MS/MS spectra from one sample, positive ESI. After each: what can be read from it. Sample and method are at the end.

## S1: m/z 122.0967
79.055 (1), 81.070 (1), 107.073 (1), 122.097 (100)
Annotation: Ion formula C8H12N+; adduct and structure open. Retention time: 305 s. CE 30.
Peaks: 122.097 = C8H12N+ precursor | 107.073 = C7H9N+• | 81.070 = C6H9+ | 79.055 = C6H7+

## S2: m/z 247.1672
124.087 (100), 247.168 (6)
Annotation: Ion formula C12H19N6+; adduct and structure open. Retention time: 306 s. CE 30.
Peaks: 247.168 = C12H19N6+ precursor | 124.087 = C6H10N3+

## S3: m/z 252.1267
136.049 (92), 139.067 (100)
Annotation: No annotation. Retention time: 306 s. CE 30.

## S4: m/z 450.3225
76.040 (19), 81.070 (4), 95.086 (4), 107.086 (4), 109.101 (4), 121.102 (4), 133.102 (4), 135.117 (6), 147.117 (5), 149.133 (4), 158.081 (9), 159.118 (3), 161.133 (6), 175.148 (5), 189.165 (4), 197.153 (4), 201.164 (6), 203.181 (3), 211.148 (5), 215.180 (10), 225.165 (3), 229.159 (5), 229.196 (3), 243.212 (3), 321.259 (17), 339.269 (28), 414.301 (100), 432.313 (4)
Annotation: Glycoursodeoxycholic acid, CC(CCC(=O)NCC(=O)O)C1CCC2C3C(O)CC4CC(O)CCC4(C)C3CCC12C or a close isomer (C26H43NO5, [M+H]+). Retention time: 306 s. CE 30.
Ranked candidates for C26H43NO5 [M+H]+: 0.30 glycodeoxycholic acid, CC(CCC(=O)NCC(=O)O)C1CCC2C3CCC4CC(O)CCC4(C)C3CC(O)C12C | 0.11 Glycoursodeoxycholic acid, CC(CCC(=O)NCC(=O)O)C1CCC2C3C(O)CC4CC(O)CCC4(C)C3CCC12C | 0.59 none of these
Peaks: 432.313 = C26H42NO4+ | 414.301 = C26H40NO3+ | 339.269 = C24H35O+ | 321.259 = C24H33+ | 229.159 = C16H21O+ | 215.180 = C16H23+ | 211.148 = C16H19+ | 201.164 = C15H21+ | 175.148 = C13H19+ | 161.133 = C12H17+ | 158.081 = C7H12NO3+ | 149.133 = C11H17+ | 147.117 = C11H15+ | 135.117 = C10H15+ | 76.040 = C2H6NO2+

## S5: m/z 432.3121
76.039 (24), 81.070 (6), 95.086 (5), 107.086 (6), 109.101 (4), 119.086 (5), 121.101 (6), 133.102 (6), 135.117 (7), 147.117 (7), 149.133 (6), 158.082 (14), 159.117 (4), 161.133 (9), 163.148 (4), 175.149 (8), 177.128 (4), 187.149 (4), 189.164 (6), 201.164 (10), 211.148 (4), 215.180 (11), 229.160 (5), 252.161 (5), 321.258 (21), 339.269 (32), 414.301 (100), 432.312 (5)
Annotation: Ion formula C26H42NO4+; adduct and structure open. Class: Steroids and steroid derivatives. Retention time: 306 s. CE 30.
Peaks: 432.312 = C26H42NO4+ precursor | 414.301 = C26H40NO3+ | 339.269 = C24H35O+ | 321.258 = C24H33+ | 252.161 = C14H22NO3+ | 229.160 = C16H21O+ | 215.180 = C16H23+ | 201.164 = C15H21+ | 189.164 = C14H21+ | 177.128 = C12H17O+ | 175.149 = C13H19+ | 163.148 = C12H19+ | 161.133 = C12H17+ | 159.117 = C12H15+ | 158.082 = C7H12NO3+ | 149.133 = C11H17+ | 147.117 = C11H15+ | 135.117 = C10H15+ | 133.102 = C10H13+ | 121.101 = C9H13+ | 119.086 = C9H11+ | 107.086 = C8H11+ | 95.086 = C7H11+ | 81.070 = C6H9+ | 76.039 = C2H6NO2+

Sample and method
Species: Homo sapiens
Mass spectrometer: Thermo Q Exactive Plus Orbitrap
Method: HILIC, positive mode
Time: time point 19
Material: jejunum lumen supernatant
This injection: factor: Time point 19
Dataset: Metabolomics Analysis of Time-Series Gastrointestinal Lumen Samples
